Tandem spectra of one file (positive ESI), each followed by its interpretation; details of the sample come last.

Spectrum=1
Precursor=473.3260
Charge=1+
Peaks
[177.163, 46] "C13H21+", [187.148, 27], [189.160, 27], [193.157, 47] "C13H21O+", [233.153, 24] "C15H21O2+", [299.257, 71] "C18H35O3+ loss of C11H10O2", [409.308, 57] "C28H41O2+ loss of CH2O2 + H2O", [410.311, 20]
[427.315, 23] "C28H43O3+ loss of CH2O2", [473.326, 100] "C29H45O5+ (precursor)"
Assignment: Ion C29H45O5+, likely [M+H]+ of C29H44O5; structure open. (p = 0.92). It comes off at 438 s.

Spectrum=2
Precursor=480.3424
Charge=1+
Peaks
[86.096, 6] "C5H12N+", [104.106, 19] "C5H14NO+", [124.999, 9] "C2H6O4P+", [166.062, 4] "C5H13NO3P+", [181.025, 5] "C5H10O5P+", [184.072, 21] "C5H15NO4P+", [185.076, 1], [240.098, 10]
[443.351, 1], [480.344, 100] "C24H51NO6P+ (precursor)"
Assignment: Ion C24H51NO6P+, likely [M+H]+ of C24H50NO6P; structure open. Class: Glycerophospholipids. (p = 0.98). It comes off at 468 s.

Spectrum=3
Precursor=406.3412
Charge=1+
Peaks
[122.080, 1], [333.326, 32] "C22H41N2+ loss of C2H3NO2", [334.326, 7], [335.334, 1], [345.323, 1], [360.335, 11] "C23H42N3+ loss of CH2O2", [361.332, 2], [362.352, 6] "C23H44N3+ loss of CO2"
[363.353, 2], [406.342, 100] "C24H44N3O2+ (precursor)"
Assignment: Ion C24H44N3O2+, likely [M+H]+ of C24H43N3O2; structure open. Class: Carboxylic acids and derivatives. (p = 0.98). It comes off at 418 s.

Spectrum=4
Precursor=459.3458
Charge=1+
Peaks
[177.163, 34] "C13H21+", [187.146, 34] "C14H19+", [189.163, 39] "C14H21+", [201.161, 27] "C15H21+", [203.175, 25], [233.153, 45] "C15H21O2+", [413.341, 25] "C28H45O2+ loss of CH2O2", [423.321, 49] "C29H43O2+ loss of 2 H2O"
[441.334, 100] "C29H45O3+ loss of H2O", [459.341, 47] "C29H47O4+ (precursor)"
Assignment: The ion is C29H47O4+. Class: Prenol lipids. (p = 1.00). It comes off at 409 s.

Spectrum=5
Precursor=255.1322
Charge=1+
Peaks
[84.081, 11] "C5H10N+ loss of C7H9NO4", [128.071, 7], [130.084, 31] "C6H12NO2+ loss of C6H7NO2", [162.071, 3], [188.147, 3], [192.101, 33] "C11H14NO2+ loss of CH5NO2", [193.103, 4], [227.137, 13] "C11H19N2O3+ loss of CO"
[252.116, 4], [255.133, 100] "C12H19N2O4+ (precursor)"
Assignment: Ion C12H19N2O4+, likely [M+H]+ of C12H18N2O4; structure open. Class: Carboxylic acids and derivatives. (p = 0.91). It comes off at 385 s.
Candidates for C12H18N2O4 [M+H]+, with the chance of each: Furosine, NC(CCCCNCC(=O)c1ccco1)C(=O)O, p=0.19 | other, p=0.81

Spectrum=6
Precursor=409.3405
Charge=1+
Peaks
[84.081, 47] "C5H10N+", [85.082, 5], [120.996, 4], [129.100, 4] "C6H13N2O+", [130.084, 16], [147.112, 8] "C6H15N2O2+", [407.241, 7], [407.298, 4]
[407.340, 11], [409.342, 100] "C24H45N2O3+ (precursor)"
Assignment: Ion C24H45N2O3+, likely [M+H]+ of C24H44N2O3; structure open. Class: Carboxylic acids and derivatives. (p = 0.94). It comes off at 422 s.

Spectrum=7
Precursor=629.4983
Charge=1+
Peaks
[123.116, 10] "C9H15+", [261.218, 23] "C18H29O+", [279.230, 100] "C18H31O2+", [280.234, 14], [297.241, 78] "C18H33O3+", [298.243, 12], [315.251, 46] "C18H35O4+", [611.488, 98] "C36H67O7+ loss of H2O"
[612.489, 34], [629.495, 17] "C36H69O8+ (precursor)"
Assignment: The ion is C36H69O8+. (p = 0.93). It comes off at 369 s.

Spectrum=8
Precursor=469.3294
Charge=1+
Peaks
[95.085, 12] "C7H11+", [121.100, 11] "C9H13+", [133.100, 12] "C10H13+", [149.131, 10] "C11H17+", [173.131, 11] "C13H17+", [191.177, 31] "C14H23+", [203.180, 27], [205.194, 11] "C15H25+"
[217.194, 13] "C16H25+", [469.330, 100] "C30H45O4+ (precursor)"
Assignment: The ion is C30H45O4+. Class: Prenol lipids. (p = 1.00). It comes off at 377 s.

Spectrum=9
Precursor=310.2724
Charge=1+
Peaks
[81.071, 34], [82.070, 12], [107.084, 26] "C8H11+", [123.117, 16] "C9H15+ loss of C10H21NO2", [135.116, 13] "C10H15+ loss of C9H21NO2", [179.179, 16] "C13H23+ loss of C6H13NO2", [275.229, 12], [292.261, 100] "C19H34NO+ loss of H2O"
[293.266, 33], [310.274, 42] "C19H36NO2+ (precursor)"
Assignment: The ion is C19H36NO2+. (p = 0.99). It comes off at 394 s.

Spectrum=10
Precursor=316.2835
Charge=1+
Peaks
[81.070, 2] "C6H9+", [95.087, 2], [109.100, 2] "C8H13+", [262.251, 2] "C18H32N+ loss of 3 H2O", [265.149, 2], [280.262, 8] "C18H34NO+ loss of 2 H2O", [281.265, 2], [298.273, 13] "C18H36NO2+ loss of H2O"
[299.280, 2], [316.283, 100] "C18H38NO3+ (precursor)"
Assignment: Ion C18H38NO3+, likely [M+H]+ of C18H37NO3; structure open. (p = 0.88). It comes off at 378 s.
Candidates for C18H37NO3 [M+H]+, with the chance of each: Prosopine, CC(O)CCCCCCCCCCC1CCC(O)C(CO)N1, p=0.12 | other, p=0.88

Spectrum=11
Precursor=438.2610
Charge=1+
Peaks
[189.164, 15] "C14H21+", [191.181, 19], [201.164, 15], [203.177, 17] "C15H23+", [205.196, 13], [297.240, 100] "C18H33O3+ loss of C2H8NO4P", [298.242, 18], [299.259, 29]
[420.248, 56] "C20H39NO6P+ loss of H2O", [438.257, 85] "C20H41NO7P+ (precursor)"
Assignment: Level 3: LPE 15:1 | C20H40NO7P | [M+H]+. It comes off at 404 s.

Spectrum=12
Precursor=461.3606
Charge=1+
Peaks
[161.130, 14] "C12H17+", [173.131, 14] "C13H17+", [177.162, 15] "C13H21+", [189.164, 17], [367.297, 42] "C26H39O+ loss of C3H10O3", [407.326, 27] "C29H43O+ loss of 3 H2O", [425.339, 67] "C29H45O2+ loss of 2 H2O", [426.344, 24]
[443.350, 100] "C29H47O3+ loss of H2O", [444.357, 32] "C29H48O3+•"
Assignment: The ion is C29H49O4+. (p = 1.00). It comes off at 405 s.

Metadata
Sample origin: Mus musculus
Instrument: maXis
Preparation in this study: Feces extracted with ethanol-water (9:1), sulfadimethoxine internal standard; reverse-phase C18 LC-MS, ESI positive, maXis Impact HD.
Sample: time: 6 months; treatment: normal chow diet; extract: ethanol-water (9:1); antibiotics: none; genotype: wild type; method: reverse phase C18, ESI positive, maXis Impact HD; strain: C57Bl/6; material: feces
Data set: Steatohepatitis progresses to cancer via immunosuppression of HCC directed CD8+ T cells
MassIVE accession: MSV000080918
